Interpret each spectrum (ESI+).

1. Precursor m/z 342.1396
81.0341   2; 85.0290   100 "C4H5O2+"; 97.0289   18 "C5H5O2+"; 99.0445   7 "C5H7O2+"; 109.0288   4 "C6H5O2+"; 115.0393   3; 127.0392   92 "C6H7O3+"; 145.0496   84 "C6H9O4+"; 163.0601   12 "C6H11O5+"; 180.0867   3; 223.0602   4 "C11H11O5+"; 253.0708   3; 271.0813   4; 289.0917   3; 325.1129   3
Result: Likely formula C12H20O10 ([M+NH4]+, ion C12H24NO10+). RT = 0.3 min.
Chance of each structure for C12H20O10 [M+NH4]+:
- bis-fructose 2',1:2,1'-dianhydride, OCC1OC2(COC3(CO2)OC(CO)C(O)C3O)C(O)C1O (0.11)
- OCC1OC(O)C(O)C(O)C1OC1OC2COC(C2O)C1O (0.10)
- OCC1OC2OCC3(OCC(O)C(O)C3O)OC2C(O)C1O (0.10)
- OCC1OC2OC3C(OC(CO)C(O)C3O)OC2C(O)C1O (0.10)
- OCC1OC2OCC3(OC(CO)C(O)C3O)OC2C(O)C1O (0.09)
- something else (0.50)

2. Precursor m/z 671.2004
185.0421   10 "C6H10NaO5+"; 347.0949   100 "C12H20NaO10+"; 509.1479   22 "C18H30NaO15+"; 671.2006   66 "C24H40NaO20+ precursor"
Result: Ion formula C24H40NaO20+; adduct and structure open. RT = 0.3 min

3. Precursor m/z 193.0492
79.0550   2; 81.0341   15 "C5H5O+"; 81.0706   4; 83.0133   3; 83.0498   3; 85.0290   10 "C4H5O2+"; 87.0447   3; 91.0548   13 "C7H7+"; 95.0497   8 "C6H7O+ loss of C4H2O3"; 97.0289   100 "C5H5O2+ loss of C5H4O2"; 107.0496   3; 109.0288   3; 109.0652   5 "C7H9O+ loss of C3O3"; 111.0445   14 "C6H7O2+ loss of C4H2O2"; 115.0393   14; 119.0495   9 "C8H7O+ loss of C2H2O3"; 121.0287   3; 123.0443   9 "C7H7O2+ loss of C3H2O2"; 125.0237   3; 127.0392   5 "C6H7O3+ loss of C4H2O"; 133.0497   7; 135.0443   4 "C8H7O2+ loss of C2H2O2"; 137.0600   7 "C8H9O2+ loss of C2O2"; 139.0391   8 "C7H7O3+ loss of C3H2O"; 147.0442   13 "C9H7O2+ loss of CH2O2"; 165.0548   7 "C9H9O3+ loss of CO"; 175.0394   5 "C10H7O3+ loss of H2O"; 193.0499   19 "C10H9O4+ precursor"
Result: Best ion formula, uncertain: C10H9O4+. RT = 0.3 min

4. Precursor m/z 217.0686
79.0550   1 "C6H7+"; 81.0341   5 "C5H5O+"; 83.0499   2 "C5H7O+"; 85.0290   2 "C4H5O2+"; 95.0495   1; 97.0289   26 "C5H5O2+"; 99.0446   4 "C5H7O2+"; 105.0705   1; 107.0496   1 "C7H7O+"; 109.0288   13 "C6H5O2+"; 111.0444   2 "C6H7O2+"; 123.0443   1; 127.0391   4 "C6H7O3+ loss of CH7NaO3"; 135.0440   1; 139.0392   3 "C7H7O3+ loss of H7NaO3"; 140.9941   1; 144.9585   1; 151.0392   3; 153.0547   1; 156.9890   1; 181.0493   1; 185.0421   3 "C6H10NaO5+ loss of CH4O"; 186.9685   1; 189.0550   1; 199.0592   1; 217.0684   100 "C7H14NaO6+ precursor"
Result: Likely formula C7H14O6 ([M+Na]+, ion C7H14NaO6+). RT = 0.3 min.
Chance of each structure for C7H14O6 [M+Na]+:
- Methyl beta-galactoside, COC1OC(CO)C(O)C(O)C1O (0.16)
- 3-O-Methyl-Beta-Glucopyranose, COC1C(O)C(O)OC(CO)C1O (0.06)
- something else (0.78)

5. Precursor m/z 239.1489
87.0444   2; 89.0603   100 "C4H9O2+"; 90.9774   18; 107.0708   3; 133.0861   44 "C6H13O3+"; 135.9059   3; 177.1123   4 "C8H17O4+ loss of C2H6O2"; 195.1228   3; 215.9163   3; 221.0784   2; 221.1158   2; 239.1487   9 "C10H23O6+ precursor"
Result: Ion formula C10H23O6+; adduct and structure open. May be an in-source fragment. RT = 2.4 min

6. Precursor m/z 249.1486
84.9603   10; 93.0704   15 "C7H9+"; 95.0498   17 "C6H7O+"; 97.0651   9 "C6H9O+"; 105.0701   21 "C8H9+"; 107.0858   29 "C8H11+"; 109.0651   10 "C7H9O+"; 119.0859   48 "C9H11+"; 131.0857   14 "C10H11+"; 133.1013   21 "C10H13+"; 135.0805   10 "C9H11O+"; 145.1013   42 "C11H13+"; 147.1169   41 "C11H15+"; 153.0912   12 "C9H13O2+ loss of C6H8O"; 157.1014   57 "C12H13+ loss of C3H8O3"; 159.1169   13 "C12H15+ loss of C3H6O3"; 161.0961   13 "C11H13O+ loss of C4H8O2"; 161.1328   13 "C12H17+ loss of C3H4O3"; 165.0913   11 "C10H13O2+ loss of C5H8O"; 173.0965   11 "C12H13O+ loss of C3H8O2"; 175.1120   66 "C12H15O+ loss of C3H6O2"; 175.1483   30 "C13H19+ loss of C2H2O3"; 185.1326   45 "C14H17+ loss of CH2O2 + H2O"; 191.1064   21 "C12H15O2+ loss of C3H6O"; 202.9622   10; 203.1431   100 "C14H19O+ loss of CH2O2"; 231.1376   40 "C15H19O2+ loss of H2O"; 249.1478   45 "C15H21O3+ precursor"
Result: Ion formula C15H21O3+; adduct and structure open. RT = 3.0 min

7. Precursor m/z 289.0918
81.0341   59 "C5H5O+"; 85.0290   33 "C4H5O2+"; 95.0496   10 "C6H7O+"; 97.0289   91 "C5H5O2+"; 99.0445   41 "C5H7O2+"; 107.0495   7 "C7H7O+"; 109.0288   49 "C6H5O2+"; 111.0444   12 "C6H7O2+"; 119.0494   6 "C8H7O+"; 123.0443   15 "C7H7O2+"; 127.0391   100 "C6H7O3+"; 135.0441   11 "C8H7O2+"; 137.0598   6 "C8H9O2+"; 139.0390   7 "C7H7O3+"; 145.0495   13 "C6H9O4+"; 149.0598   6 "C9H9O2+"; 151.0390   7 "C8H7O3+"; 163.0389   7 "C9H7O3+"; 165.0546   10 "C9H9O3+"; 177.0546   8 "C10H9O3+"; 181.0495   13 "C9H9O4+"; 193.0496   6 "C10H9O4+ loss of C2H8O4"; 211.0600   6 "C10H11O5+ loss of C2H6O3"; 223.0601   41 "C11H11O5+ loss of CH6O3"; 241.0706   7 "C11H13O6+ loss of CH4O2"; 253.0706   10 "C12H13O6+ loss of 2 H2O"; 271.0809   8 "C12H15O7+ loss of H2O"; 289.0912   8 "C12H17O8+ precursor"
Result: Ion formula C12H17O8+; adduct and structure open. RT = 0.4 min

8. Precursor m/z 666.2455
81.0341   3; 85.0290   94 "C4H5O2+"; 97.0289   21 "C5H5O2+"; 99.0445   7 "C5H7O2+"; 109.0287   5 "C6H5O2+"; 115.0392   3; 127.0391   87 "C6H7O3+"; 145.0496   100 "C6H9O4+"; 163.0601   16 "C6H11O5+"; 181.0495   2; 199.0600   3; 223.0600   9 "C11H11O5+"; 229.0706   4; 241.0706   3; 247.0814   3; 253.0706   7 "C12H13O6+"; 259.0812   3; 271.0811   12 "C12H15O7+"; 289.0916   13 "C12H17O8+"; 325.1129   20 "C12H21O10+"
Result: Likely formula C24H40O20 ([M+NH4]+, ion C24H44NO20+). RT = 0.4 min.
Chance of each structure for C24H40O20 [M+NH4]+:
- Cyclotetraglucose, OCC1OC2OCC3OC(OC4C(O)C(CO)OC(OCC5OC(OC(C1O)C2O)C(O)C(O)C5O)C4O)C(O)C(O)C3O (0.07)
- OC1C2COC3OC(COC4OC(COC5OC(COC(O2)C(O)C1O)C(O)C(O)C5O)C(O)C(O)C4O)C(O)C(O)C3O (0.05)
- something else (0.88)

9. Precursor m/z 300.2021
87.0446   2; 89.0603   100 "C4H9O2+ from *CCOCCO"; 107.0707   2; 133.0861   67 "C6H13O3+ from *CCOCCOCCO"; 177.1122   21; 195.1228   3; 239.1479   5; 283.1752   55 "C12H27O7+ loss of NH3"
Result: [M+NH4]+ of C12H26O7: Hexaethylene glycol, OCCOCCOCCOCCOCCOCCO. RT = 2.8 min.
Chance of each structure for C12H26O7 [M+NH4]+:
- Hexaethylene glycol, OCCOCCOCCOCCOCCOCCO (0.95)
- something else (0.05)

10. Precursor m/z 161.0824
78.0343   2; 79.0298   8 "C4H3N2+ loss of C4H6N2"; 80.0502   3; 81.0454   2; 92.0501   8 "C6H6N+ loss of C2H3N3"; 93.0453   54 "C5H5N2+ loss of C3H4N2"; 94.0406   2; 94.0530   3; 95.0609   14 "C5H7N2+ loss of C3H2N2"; 96.0449   19; 105.0452   3; 107.0607   5 "C6H7N2+ loss of C2H2N2"; 108.0561   6 "C5H6N3+ loss of C3H3N"; 110.0605   2; 111.0556   8; 113.0239   3; 119.0607   19 "C7H7N2+ loss of CH2N2"; 120.0559   81 "C6H6N3+ loss of C2H3N"; 121.0638   22 "C6H7N3+•"; 134.0715   16 "C7H8N3+ loss of HCN"; 136.0507   4; 144.0558   3; 146.0588   2; 161.0823   100 "C8H9N4+ precursor"
Result: Ion formula C8H9N4+; adduct and structure open. RT = 0.1 min

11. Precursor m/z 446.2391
85.0654   14 "C5H9O+"; 93.0704   7 "C7H9+"; 97.0653   11 "C6H9O+"; 105.0703   9 "C8H9+"; 107.0859   20 "C8H11+"; 119.0858   70 "C9H11+"; 121.1014   8 "C9H13+"; 125.0599   15 "C7H9O2+"; 131.0857   9 "C10H11+"; 133.1013   13 "C10H13+"; 145.1012   31 "C11H13+"; 147.1169   29 "C11H15+"; 153.0911   24 "C9H13O2+"; 157.1013   95 "C12H13+"; 159.1169   11 "C12H15+"; 161.0961   8 "C11H13O+"; 161.1325   7 "C12H17+"; 163.1117   10 "C11H15O+"; 165.0910   11 "C10H13O2+"; 175.1119   42 "C12H15O+"; 175.1481   33 "C13H19+"; 185.1325   67 "C14H17+"; 191.1067   42 "C12H15O2+"; 203.1431   100 "C14H19O+"; 213.1275   9 "C15H17O+"; 221.1536   18 "C14H21O2+"; 231.1380   70 "C15H19O2+"; 249.1485   27 "C15H21O3+"
Result: Likely formula C21H32O9 ([M+NH4]+, ion C21H36NO9+). RT = 3.0 min

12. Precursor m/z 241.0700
79.0219   4; 81.0341   10 "C5H5O+"; 83.0498   5 "C5H7O+"; 85.0290   13 "C4H5O2+"; 95.0496   3; 97.0289   100 "C5H5O2+"; 99.0445   6 "C5H7O2+"; 107.0496   4; 109.0289   5 "C6H5O2+"; 111.0444   9 "C6H7O2+"; 113.0237   6 "C5H5O3+"; 121.0650   2; 123.0443   4; 125.0236   2; 127.0392   10 "C6H7O3+"; 135.0444   4 "C8H7O2+"; 137.0234   6 "C7H5O3+"; 139.0390   5 "C7H7O3+"; 145.0496   3; 147.0443   2; 149.0600   2; 151.0390   7 "C8H7O3+ loss of C3H6O3"; 163.0389   4; 177.0547   3; 181.0496   4; 205.0501   2; 223.0601   7 "C11H11O5+ loss of H2O"; 241.0707   91 "C11H13O6+ precursor"
Result: Ion formula C11H13O6+; adduct and structure open. RT = 0.3 min

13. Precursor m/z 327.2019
89.0603   100 "C4H9O2+ from *CCOCCO"; 133.0861   51 "C6H13O3+ from *CCOCCOCCO"; 170.9852   3; 177.1124   13 "C8H17O4+ from *CCOCCOCCOCCO"; 230.8685   3; 262.8780   3; 262.9292   13; 280.9397   5; 289.2343   3; 313.7159   5
Result: [M+H]+ of C14H30O8: heptaethylene glycol, OCCOCCOCCOCCOCCOCCOCCO. RT = 3.1 min.
Chance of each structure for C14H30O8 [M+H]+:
- heptaethylene glycol, OCCOCCOCCOCCOCCOCCOCCO (0.95)
- something else (0.05)

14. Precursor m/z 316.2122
81.0705   5 "C6H9+"; 84.0814   4; 102.0918   100 "C5H12NO+"; 115.0394   3; 123.1171   22 "C9H15+"; 128.1074   4; 184.1693   3; 316.2119   57 "C16H30NO5+ precursor"
Result: Likely formula C16H29NO5 ([M+H]+, ion C16H30NO5+). RT = 3.0 min.
Chance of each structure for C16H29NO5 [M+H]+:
- COC(=O)CCC(=O)OCCN1C(C)(C)CC(O)CC1(C)C (0.11)
- CC1(C)CC(OC(=O)CCCC(=O)O)CC(C)(C)N1CCO (in silico) (0.03)
- COC(=O)CCC(=O)OC1CC(C)(C)N(CCO)C(C)(C)C1 (in silico) (0.03)
- something else (0.83)

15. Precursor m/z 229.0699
81.0341   22 "C5H5O+"; 83.0498   10 "C5H7O+"; 85.0290   100 "C4H5O2+"; 95.0497   24 "C6H7O+"; 97.0289   38 "C5H5O2+"; 99.0445   18 "C5H7O2+"; 107.0496   5 "C7H7O+"; 109.0288   18 "C6H5O2+"; 111.0080   17 "C5H3O3+"; 111.0444   14 "C6H7O2+"; 119.0493   8 "C8H7O+"; 121.0287   20 "C7H5O2+"; 123.0443   38 "C7H7O2+"; 127.0392   43 "C6H7O3+"; 135.0441   10 "C8H7O2+ loss of C2H6O4"; 137.0598   12 "C8H9O2+ loss of C2H4O4"; 139.0390   25 "C7H7O3+ loss of C3H6O3"; 145.0496   8 "C6H9O4+ loss of C4H4O2"; 147.0441   15 "C9H7O2+ loss of CH6O4"; 149.0237   8 "C8H5O3+ loss of C2H8O3"; 151.0391   66 "C8H7O3+ loss of C2H6O3"; 163.0390   17 "C9H7O3+ loss of CH6O3"; 165.0547   17 "C9H9O3+ loss of CH2O2 + H2O"; 175.0391   7 "C10H7O3+ loss of 3 H2O"; 181.0494   6 "C9H9O4+ loss of CH4O2"; 193.0496   19 "C10H9O4+ loss of 2 H2O"; 211.0602   17 "C10H11O5+ loss of H2O"; 229.0706   28 "C10H13O6+ precursor"
Result: Ion formula C10H13O6+; adduct and structure open. RT = 0.3 min

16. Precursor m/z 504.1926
81.0341   3; 85.0290   100 "C4H5O2+"; 97.0289   23 "C5H5O2+"; 99.0445   8 "C5H7O2+"; 101.0238   2; 109.0288   6 "C6H5O2+"; 115.0393   3; 127.0392   99 "C6H7O3+"; 145.0496   99 "C6H9O4+"; 163.0601   17 "C6H11O5+"; 180.0865   2; 199.0600   2; 223.0602   9 "C11H11O5+"; 229.0705   3; 241.0707   4; 247.0811   3; 253.0706   6 "C12H13O6+"; 259.0813   3; 271.0811   10 "C12H15O7+"; 289.0916   10; 325.1128   9 "C12H21O10+"
Result: Likely formula C18H30O15 ([M+NH4]+, ion C18H34NO15+). RT = 0.3 min

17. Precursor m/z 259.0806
81.0341   12 "C5H5O+"; 85.0290   48 "C4H5O2+"; 91.0548   9 "C7H7+"; 95.0496   6 "C6H7O+"; 97.0289   100 "C5H5O2+"; 99.0445   10 "C5H7O2+"; 101.0238   3; 104.1075   6; 105.1107   9; 107.0496   6 "C7H7O+"; 109.0288   11 "C6H5O2+"; 111.0444   6 "C6H7O2+"; 115.0393   8 "C5H7O3+"; 119.0494   11 "C8H7O+"; 123.0443   10 "C7H7O2+"; 127.0392   41 "C6H7O3+"; 135.0442   7 "C8H7O2+"; 137.0597   3; 145.0496   11 "C6H9O4+"; 147.0441   8 "C9H7O2+"; 151.0390   15 "C8H7O3+"; 163.0391   5 "C9H7O3+ loss of C2H8O4"; 165.0548   5 "C9H9O3+ loss of C2H6O4"; 181.0496   21 "C9H9O4+ loss of C2H6O3"; 193.0497   9 "C10H9O4+ loss of CH6O3"; 223.0601   5 "C11H11O5+ loss of 2 H2O"; 241.0706   14 "C11H13O6+ loss of H2O"; 259.0806   8 "C11H15O7+ precursor"
Result: Ion formula C11H15O7+; adduct and structure open. RT = 0.3 min.
Chance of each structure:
- Ranunculin, O=C1C=CC(COC2OC(CO)C(O)C(O)C2O)O1 as [M+H-H2O]+ (0.19)
- O=CCC1OCC2OC3OC(CC=O)OC3C2O1 as [M+H]+ (0.09)
- Protoanemonin hydrate glucoside, CC1(OC2OC(CO)C(O)C(O)C2O)C=CC(=O)O1 as [M+H-H2O]+ (0.03)
- something else (0.69)

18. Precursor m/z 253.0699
81.0341   51 "C5H5O+"; 83.0498   10 "C5H7O+"; 85.0290   20 "C4H5O2+"; 91.0548   9 "C7H7+"; 95.0497   13 "C6H7O+"; 97.0289   42 "C5H5O2+"; 99.0445   42 "C5H7O2+"; 105.0703   10 "C8H9+"; 107.0495   9 "C7H7O+"; 109.0288   71 "C6H5O2+"; 111.0444   17 "C6H7O2+"; 123.0443   19 "C7H7O2+"; 127.0392   100 "C6H7O3+"; 133.0649   9 "C9H9O+"; 135.0441   10 "C8H7O2+"; 147.0441   9 "C9H7O2+"; 149.0598   9 "C9H9O2+"; 151.0390   11 "C8H7O3+"; 161.0597   12 "C10H9O2+ loss of C2H4O4"; 163.0391   15 "C9H7O3+ loss of C3H6O3"; 165.0547   15 "C9H9O3+ loss of C3H4O3"; 177.0546   12 "C10H9O3+ loss of C2H4O3"; 189.0547   13 "C11H9O3+ loss of CH2O2 + H2O"; 193.0497   12 "C10H9O4+ loss of C2H4O2"; 207.0653   8 "C11H11O4+ loss of CH2O2"; 223.0602   12 "C11H11O5+ loss of CH2O"; 235.0603   13 "C12H11O5+ loss of H2O"; 253.0706   38 "C12H13O6+ precursor"
Result: Ion formula C12H13O6+; adduct and structure open. RT = 0.3 min

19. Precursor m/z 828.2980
81.0342   3; 85.0290   96 "C4H5O2+"; 97.0289   19 "C5H5O2+"; 99.0445   7 "C5H7O2+"; 109.0288   5 "C6H5O2+"; 115.0394   3; 127.0392   88 "C6H7O3+"; 145.0496   100 "C6H9O4+"; 163.0601   17 "C6H11O5+"; 181.0498   3; 193.0499   2; 199.0600   2; 223.0602   11 "C11H11O5+"; 229.0707   3; 241.0707   4; 247.0809   4; 253.0706   8 "C12H13O6+"; 259.0814   4; 271.0812   14 "C12H15O7+"; 289.0916   18 "C12H17O8+"; 325.1129   38 "C12H21O10+"
Result: Likely formula C30H50O25 ([M+NH4]+, ion C30H54NO25+). RT = 0.5 min

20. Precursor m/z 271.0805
81.0341   50 "C5H5O+"; 83.0497   15 "C5H7O+"; 85.0290   34 "C4H5O2+"; 95.0496   15 "C6H7O+"; 97.0289   85 "C5H5O2+"; 99.0445   57 "C5H7O2+"; 107.0495   11 "C7H7O+"; 109.0288   77 "C6H5O2+"; 111.0444   25 "C6H7O2+"; 123.0443   21 "C7H7O2+"; 127.0391   76 "C6H7O3+"; 135.0441   20 "C8H7O2+"; 139.0391   11 "C7H7O3+"; 145.0496   11 "C6H9O4+"; 147.0441   11 "C9H7O2+"; 149.0598   11 "C9H9O2+"; 151.0390   23 "C8H7O3+"; 161.0598   11 "C10H9O2+"; 163.0390   32 "C9H7O3+"; 165.0546   23 "C9H9O3+"; 177.0546   13 "C10H9O3+ loss of C2H6O4"; 181.0495   39 "C9H9O4+ loss of C3H6O3"; 189.0546   14 "C11H9O3+ loss of CH6O4"; 193.0496   34 "C10H9O4+ loss of C2H6O3"; 235.0601   22 "C12H11O5+ loss of 2 H2O"; 241.0706   100 "C11H13O6+ loss of CH2O"; 253.0705   14 "C12H13O6+ loss of H2O"; 271.0811   44 "C12H15O7+ precursor"
Result: Ion formula C12H15O7+; adduct and structure open. RT = 0.3 min

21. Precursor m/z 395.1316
185.0422   6 "C6H10NaO5+"; 217.0473   1 "C10H10NaO4+"; 232.0706   19 "C11H13NaO4+•"; 233.0783   14 "C11H14NaO4+"; 364.1129   3 "C16H21NaO8+•"; 365.1214   1 "C16H22NaO8+ loss of CH2O"; 395.1313   100 "C17H24NaO9+ precursor"
Result: Neutral formula C17H24O9 ([M+Na]+); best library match Syringin, SMILES C(O)C1OC(Oc2c(OC)cc(C=CCO)cc2OC)C(O)C(O)C1O. Stereochemistry is not determined. RT = 3.0 min

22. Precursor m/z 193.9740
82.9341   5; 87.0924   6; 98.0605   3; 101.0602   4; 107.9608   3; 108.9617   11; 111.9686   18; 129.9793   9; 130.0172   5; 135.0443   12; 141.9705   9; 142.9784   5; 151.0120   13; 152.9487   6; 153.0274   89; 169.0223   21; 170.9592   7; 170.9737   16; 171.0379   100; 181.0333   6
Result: Unassigned. RT = 3.1 min

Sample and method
Sample origin: Mus musculus
MS platform: Q Exactive
Study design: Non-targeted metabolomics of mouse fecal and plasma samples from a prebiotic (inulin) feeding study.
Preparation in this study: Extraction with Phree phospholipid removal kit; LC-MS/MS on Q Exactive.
Sample: extract: Phree phospholipid removal kit; treatment: inulin prebiotic
Dataset: Plasma and Fecal Samples
Tags: metabolomics, plasma
